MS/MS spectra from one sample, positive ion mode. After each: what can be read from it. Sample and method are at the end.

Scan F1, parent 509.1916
70.0650=6 <C4H8N+>
74.0598=31 <C3H8NO+>
84.0442=51 <C4H6NO+>
102.0547=32 <C4H8NO2+>
104.0525=26 <C4H10NS+>
120.0653=70 <C4H10NO3+>
122.0597=12 <C7H8NO+>
130.0496=27 <C5H8NO3+>
133.0316=30 <C5H9O2S+>
140.0706=23 <C7H10NO2+>
150.0583=100 <C5H12NO2S+>
168.0656=27 <C8H10NO3+>
170.0635=8 <C8H12NOS+>
185.0925=11 <C8H13N2O3+>
186.0761=53 <C8H12NO4+>
195.0762=6 <C9H11N2O3+>
213.0879=9
214.0713=8 <C9H12NO5+>
215.0853=6
216.0692=41 <C9H14NO3S+>
223.0716=17 <C10H11N2O4+>
231.0976=7 <C9H15N2O5+>
241.0823=45 <C10H13N2O5+>
249.1081=7 <C9H17N2O6+>
261.0906=5
278.1142=20 <C15H18O5+•>
279.1011=20
296.1250=79 <C15H20O6+•>
324.1195=14 <C14H18N3O6+>
342.1306=33
344.1272=7 <C14H22N3O5S+>
360.1416=21
372.1230=14
390.1345=46
491.1823=26
509.1928=22 <precursor>
Assignment: C19H33N4O10S+; most likely C19H32N4O10S as [M+H]+. No structure assigned. Likely class: Carboxylic acids and derivatives. RT = 2.2 min

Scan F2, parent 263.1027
56.0493=10 <C3H6N+>
70.0649=9 <C4H8N+>
84.0441=7 <C4H6NO+>
85.0281=9 <C4H5O2+>
86.0963=12
120.0803=5 <C8H10N+>
132.0684=8
132.9823=4
133.0761=100 <C8H9N2+>
145.0761=22 <C9H9N2+>
152.0699=5 <C8H10NO2+>
159.0920=12 <C10H11N2+>
173.0714=14 <C10H9N2O+>
189.0074=5
190.0732=7
217.0952=4
245.0924=14 <C13H13N2O3+>
263.1031=80 <precursor>
Assignment: The ion is C13H15N2O4+. RT = 2.2 min

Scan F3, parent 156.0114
54.0337=5 <C3H4N+>
56.0493=13 <C3H6N+>
56.9791=73 <C2HS+>
70.0649=4
71.0681=3
72.9369=13
73.0103=6 <C3H5S+>
73.9373=4
78.0336=3 <C5H4N+>
81.0444=3
82.0648=14
82.9947=10 <C4H3S+>
84.0442=12 <C4H6NO+>
84.9740=6 <C3HOS+>
90.9475=6
100.0213=4 <C4H6NS+>
110.0057=19 <C5H4NS+>
138.0121=7
156.0114=100 <precursor>
Assignment: The ion is C6H6NO2S+. This ion alone may not settle the call. RT = 2.2 min

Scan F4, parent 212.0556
55.0177=25 <C3H3O+>
56.0494=15 <C3H6N+>
68.0493=14 <C4H6N+>
70.0649=8
80.0492=10 <C5H6N+>
82.0649=15 <C5H8N+>
83.0126=30 <C4H3O2+>
84.0442=46 <C4H6NO+>
92.0493=4 <C6H6N+>
94.0650=11 <C6H8N+>
96.0442=18 <C5H6NO+>
101.0233=6 <C4H5O3+>
110.0236=11 <C5H4NO2+>
110.0600=100 <C6H8NO+>
112.0394=5 <C5H6NO2+>
120.0443=5 <C7H6NO+>
122.0600=13 <C7H8NO+>
138.0551=21 <C7H8NO2+>
140.0342=15 <C6H6NO3+>
166.0501=22 <C8H8NO3+>
168.0658=11 <C8H10NO3+>
184.0608=12 <C8H10NO4+>
212.0559=18 <precursor>
Assignment: The ion is C9H10NO5+. RT = 2.2 min

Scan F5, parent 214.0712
56.0495=5 <C3H6N+>
61.0106=8
68.0494=45 <C4H6N+>
84.0443=100 <C4H6NO+>
85.0283=7 <C4H5O2+>
85.0646=12 <C5H9O+>
94.0650=37 <C6H8N+>
96.0806=4 <C6H10N+>
112.0392=21 <C5H6NO2+>
112.0755=7 <C6H10NO+>
114.0549=18 <C5H8NO2+>
122.0599=12 <C7H8NO+>
140.0341=9 <C6H6NO3+>
140.0705=26 <C7H10NO2+>
156.0653=6 <C7H10NO3+>
158.0446=28 <C6H8NO4+>
168.0654=24 <C8H10NO3+>
214.0709=60 <precursor>
Assignment: C9H12NO5+; most likely C9H11NO5 as [M+H]+. No structure assigned. Likely class: Carboxylic acids and derivatives. RT = 2.2 min

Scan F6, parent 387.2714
66.9656=4
70.0654=100 <C4H8N+>
71.0495=14 <C4H7O+>
72.0809=11 <C4H10N+>
73.9267=4
84.0443=12 <C4H6NO+>
84.0810=11 <C5H10N+>
86.0967=15 <C5H12N+>
110.0717=14 <C5H8N3+>
112.0875=18 <C5H10N3+>
115.0874=6
122.0720=12 <C6H8N3+>
124.0770=6
124.0875=18 <C6H10N3+>
125.0904=6
128.1552=5
134.0972=14 <C9H12N+>
140.0825=11 <C6H10N3O+>
156.0781=13
157.1095=22
166.0508=6
169.1344=18
173.0939=10
175.1203=10
187.1087=6
196.1439=7 <C10H18N3O+>
211.1572=45
215.1413=5
228.1828=10
257.1616=12
268.2664=5
274.1902=19 <C16H24N3O+>
387.2751=28 <precursor>
Assignment: C17H35N6O4+; most likely C17H34N6O4 as [M+H]+. No structure assigned. Likely class: Polypeptides. RT = 2.2 min.
Possible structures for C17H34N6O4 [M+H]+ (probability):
Arg-Val-Ile, CCC(C)C(NC(=O)C(NC(=O)C(N)CCCN=C(N)N)C(C)C)C(=O)O: 16%
Arg-Val-Leu, CC(C)CC(NC(=O)C(NC(=O)C(N)CCCN=C(N)N)C(C)C)C(=O)O: 5%
none of these: 79%

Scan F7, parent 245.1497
72.0805=22 <C4H10N+>
84.0805=100 <C5H10N+>
85.0839=70
129.1022=4 <C6H13N2O+>
130.0497=10 <C5H8NO3+>
130.1055=4
140.1070=10 <C8H14NO+>
141.1104=24
174.0221=8
Assignment: C11H21N2O4+; most likely C11H20N2O4 as [M+H]+. No structure assigned. Likely class: Carboxylic acids and derivatives. RT = 2.3 min

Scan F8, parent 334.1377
70.0650=14 <C4H8N+>
72.0806=22 <C4H10N+>
84.0807=7 <C5H10N+>
85.0284=4 <C4H5O2+>
86.0962=10 <C5H12N+>
118.0865=5 <C5H12NO2+>
120.0800=8 <C8H10N+>
134.0967=10 <C9H12N+>
138.0527=6 <C5H9NNaO2+>
140.0317=29 <C4H7NNaO3+>
152.0323=8 <C5H7NNaO3+>
170.0439=5 <C7H8NO4+>
237.0850=100 <C9H14N2NaO4+>
237.1118=5 <C13H17O4+>
334.1383=33 <precursor>
Assignment: C14H21N3NaO5+; most likely C14H21N3O5 as [M+Na]+. No structure assigned. Likely class: Polypeptides. RT = 2.3 min.
Possible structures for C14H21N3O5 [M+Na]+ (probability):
CC(=O)NCC(=O)N1CCCC1C(=O)N1CCCC1C(=O)O (in silico): 15%
CC(NC=O)C(=O)N1CCCC1C(=O)N1CCCC1C(=O)O (in silico): 4%
none of these: 81%

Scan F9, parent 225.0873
55.0541=3 <C4H7+>
56.0494=5 <C3H6N+>
68.0491=10 <C4H6N+>
70.0649=9 <C4H8N+>
82.0648=4 <C5H8N+>
84.0442=21 <C4H6NO+>
86.0597=16 <C4H8NO+>
86.0962=4
96.0806=3 <C6H10N+>
98.0964=3
100.1115=3
123.0915=54 <C7H11N2+>
125.0704=4 <C6H9N2O+>
125.1072=23 <C7H13N2+>
136.0763=4 <C8H10NO+>
138.0796=6
151.0868=6 <C8H11N2O+>
153.1025=3 <C8H13N2O+>
166.0737=19 <C8H10N2O2+•>
179.0818=50 <C9H11N2O2+>
181.0974=49 <C9H13N2O2+>
197.0921=17 <C9H13N2O3+>
225.0874=100 <precursor>
Assignment: The ion is C10H13N2O4+. RT = 2.3 min

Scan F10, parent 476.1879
84.0442=10
98.0597=5 <C5H8NO+>
102.0547=8 <C4H8NO2+>
116.0706=8 <C5H10NO2+>
126.0549=12 <C6H8NO2+>
130.0498=10 <C5H8NO3+>
138.0550=100 <C7H8NO2+>
144.0656=18 <C6H10NO3+>
148.0604=48 <C5H10NO4+ from *NC(CCC(=O)O)C(=O)O>
168.0658=16 <C8H10NO3+>
186.0762=19 <C8H12NO4+ from *C1C(O)C2COC(O2)C1NC(C)=O>
301.1403=22
329.1352=10
Assignment: Level 2: (anNAM)-Ae | C19H29N3O11 | [M+H]+ | CC(=O)NC1C2OCC(O2)C(O)C1OC(C)C(=O)NC(C)C(=O)NC(CCC(=O)O)C(=O)O. Class: Carboxylic acids and derivatives. RT = 2.3 min

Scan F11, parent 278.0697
56.0496=100 <C3H6N+>
61.0107=53 <C2H5S+>
73.0284=10 <C3H5O2+>
101.0234=24 <C4H5O3+>
102.0551=6 <C4H8NO2+>
104.0528=53 <C4H10NS+>
110.0601=19 <C6H8NO+>
133.0318=24 <C5H9O2S+>
138.0551=11 <C7H8NO2+>
140.0707=6 <C7H10NO2+>
150.0583=17 <C5H12NO2S+>
166.0499=14 <C8H8NO3+>
184.0604=18 <C8H10NO4+>
230.0658=7 <C9H12NO6+>
Assignment: C10H16NO6S+; most likely C10H15NO6S as [M+H]+. No structure assigned. Likely class: Carboxylic acids and derivatives. RT = 2.3 min.
Possible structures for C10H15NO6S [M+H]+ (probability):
CSCCC(NC(=O)CCC(=O)C(=O)O)C(=O)O (in silico): 11%
CSCCC(NC(=O)C(=O)CCC(=O)O)C(=O)O (in silico): 5%
none of these: 84%

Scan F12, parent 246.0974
55.0177=10 <C3H3O+>
55.0540=10 <C4H7+>
72.0805=100 <C4H10N+>
73.0282=5 <C3H5O2+>
84.0442=6 <C4H6NO+>
84.0805=15 <C5H10N+>
85.0839=11
100.0391=4 <C4H6NO2+>
101.0231=11 <C4H5O3+>
118.0862=5 <C5H12NO2+>
128.0163=8
130.0498=28 <C5H8NO3+>
174.0221=23
200.0919=5 <C9H14NO4+>
Assignment: C10H16NO6+; most likely C10H15NO6 as [M+H]+. No structure assigned. Likely class: Carboxylic acids and derivatives. RT = 2.3 min.
Possible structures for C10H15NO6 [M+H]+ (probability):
CC(C)C(NC(=O)CCC(=O)C(=O)O)C(=O)O (in silico): 7%
2-formamido-3-oxo-2-propan-2-ylhexanedioic acid, CC(C)C(NC=O)(C(=O)O)C(=O)CCC(=O)O: 4%
CC(C)C(NC(=O)C(=O)CCC(=O)O)C(=O)O (in silico): 3%
none of these: 86%

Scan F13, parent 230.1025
55.0177=10 <C3H3O+>
56.0493=28 <C3H6N+>
57.0333=8 <C3H5O+>
70.0649=5 <C4H8N+>
74.0598=7 <C3H8NO+>
80.0492=4 <C5H6N+>
82.0285=10 <C4H4NO+>
82.0649=6 <C5H8N+>
83.0125=6 <C4H3O2+>
83.0364=4
84.0442=28 <C4H6NO+>
85.0282=17 <C4H5O2+>
94.0649=6 <C6H8N+>
100.0391=6 <C4H6NO2+>
101.0231=5 <C4H5O3+>
110.0599=92 <C6H8NO+>
128.0340=100 <C5H6NO3+>
138.0549=16 <C7H8NO2+>
140.0706=16 <C7H10NO2+>
168.0656=9 <C8H10NO3+>
184.0607=10 <C8H10NO4+>
Assignment: C10H16NO5+; most likely C10H15NO5 as [M+H]+. No structure assigned. RT = 2.3 min

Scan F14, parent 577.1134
84.0439=6 <C4H6NO+>
128.0338=100 <C5H6NO3+>
143.1175=47 <C7H15N2O+>
170.0807=6 <C8H12NO3+>
187.1073=5 <C8H15N2O3+>
194.0607=12
238.0509=29 <C9H13NNaO3S+>
282.0409=28
289.1761=66
300.0514=15
Assignment: C20H30N2NaO12S2+; most likely C10H15NO6S as [2M+Na]+. No structure assigned. Likely class: Carboxylic acids and derivatives. This ion alone may not settle the call. RT = 2.3 min

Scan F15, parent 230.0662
55.0177=9 <C3H3O+>
56.0493=28 <C3H6N+>
57.0333=9 <C3H5O+>
68.0493=4 <C4H6N+>
70.0649=22 <C4H8N+>
71.0682=10
74.0598=8 <C3H8NO+>
80.0491=5 <C5H6N+>
82.0285=7 <C4H4NO+>
82.0648=6 <C5H8N+>
83.0125=5 <C4H3O2+>
84.0442=22 <C4H6NO+>
85.0282=19 <C4H5O2+>
94.0649=6 <C6H8N+>
100.0392=7 <C4H6NO2+>
101.0232=6 <C4H5O3+>
110.0599=100 <C6H8NO+>
128.0341=71 <C5H6NO3+>
138.0550=18 <C7H8NO2+>
140.0706=17 <C7H10NO2+>
168.0656=9 <C8H10NO3+>
184.0606=13 <C8H10NO4+>
230.0665=7 <precursor>
Assignment: The ion is C9H12NO6+. RT = 2.3 min

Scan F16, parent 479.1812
70.0648=18 <C4H8N+>
84.0441=77 <C4H6NO+>
90.0547=31 <C3H8NO2+>
104.0526=33 <C4H10NS+>
122.0598=15 <C7H8NO+>
128.0704=20 <C6H10NO2+>
130.0497=35 <C5H8NO3+>
133.0316=44 <C5H9O2S+>
150.0582=100 <C5H12NO2S+>
155.0813=14 <C7H11N2O2+>
156.0653=63 <C7H10NO3+>
167.0819=8 <C8H11N2O2+>
168.0656=29 <C8H10NO3+>
170.0637=8 <C8H12NOS+>
195.0762=12 <C9H11N2O3+>
201.0872=10 <C8H13N2O4+>
213.0876=8 <C9H13N2O4+>
215.0847=7
216.0692=46 <C9H14NO3S+>
219.0978=17 <C8H15N2O5+>
223.0717=31 <C10H11N2O4+>
231.0980=25 <C9H15N2O5+>
241.0824=51 <C10H13N2O5+>
261.0912=8
266.1139=10 <C12H16N3O4+>
267.0975=7 <C12H15N2O5+>
278.1151=8
279.1014=15 <C10H19N2O5S+>
284.1252=25 <C14H20O6+•>
296.1250=36 <C15H20O6+•>
312.1199=18 <C15H20O7+•>
330.1305=46 <C15H22O8+•>
372.1227=10 <C15H22N3O6S+>
390.1347=16
461.1716=34
479.1829=16 <precursor>
Assignment: C18H31N4O9S+; most likely C18H30N4O9S as [M+H]+. No structure assigned. Likely class: Carboxylic acids and derivatives. RT = 2.3 min.
Possible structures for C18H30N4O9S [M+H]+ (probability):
CSCCC(NC(=O)CCC(NC(=O)C(N)CCC(=O)NC(C)C(=O)O)C(=O)O)C(=O)O (in silico): 8%
CSCCC(NC(=O)CCC(N)C(=O)NC(CCC(=O)NC(C)C(=O)O)C(=O)O)C(=O)O (in silico): 5%
none of these: 87%

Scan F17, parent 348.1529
60.0443=6 <C2H6NO+>
70.0650=8 <C4H8N+>
72.0806=4 <C4H10N+>
84.0442=5 <C4H6NO+>
86.0962=10 <C5H12N+>
126.0549=10 <C6H8NO2+>
136.0616=6
138.0533=27 <C5H9NNaO2+>
139.0583=7
154.0475=44 <C5H9NNaO3+>
171.0764=6 <C7H11N2O3+>
189.0869=10 <C7H13N2O4+>
235.1053=6 <C10H16N2NaO3+>
251.1001=100 <C10H16N2NaO4+>
348.1526=44 <precursor>
Assignment: C15H23N3NaO5+; most likely C15H23N3O5 as [M+Na]+. No structure assigned. RT = 2.4 min.
Possible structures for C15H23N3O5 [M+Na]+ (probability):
O=C(O)C1CCCN1C(=O)C1CCCN1C(=O)C1CC(O)CN1: 17%
CC(=O)NC(C)C(=O)N1CCCC1C(=O)N1CCCC1C(=O)O (in silico): 5%
none of these: 78%

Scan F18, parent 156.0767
70.0649=6
71.0682=6
72.9369=24
73.9373=9
81.0444=8 <C4H5N2+>
82.0523=7
82.0648=5
83.0601=27 <C4H7N2+>
86.0962=4
90.9474=13
93.0446=15 <C5H5N2+>
95.0601=10 <C5H7N2+>
110.0711=100 <C5H8N3+>
113.9636=4
Assignment: C6H9N3O2, [M+H]+: histidine or an isomer (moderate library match). n1c[nH]c(CC(N)C(=O)O)c1. Compound class: Organic acids and derivatives / Carboxylic acids and derivatives. RT = 2.4 min

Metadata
Sample origin: Amycolatopsis japonicum
Instrument: Orbitrap ID-X
Preparation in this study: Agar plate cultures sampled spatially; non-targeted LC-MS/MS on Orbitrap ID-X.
Sample metadata: setting: agar plate; genotype: EDDS gene deletion mutant
Title: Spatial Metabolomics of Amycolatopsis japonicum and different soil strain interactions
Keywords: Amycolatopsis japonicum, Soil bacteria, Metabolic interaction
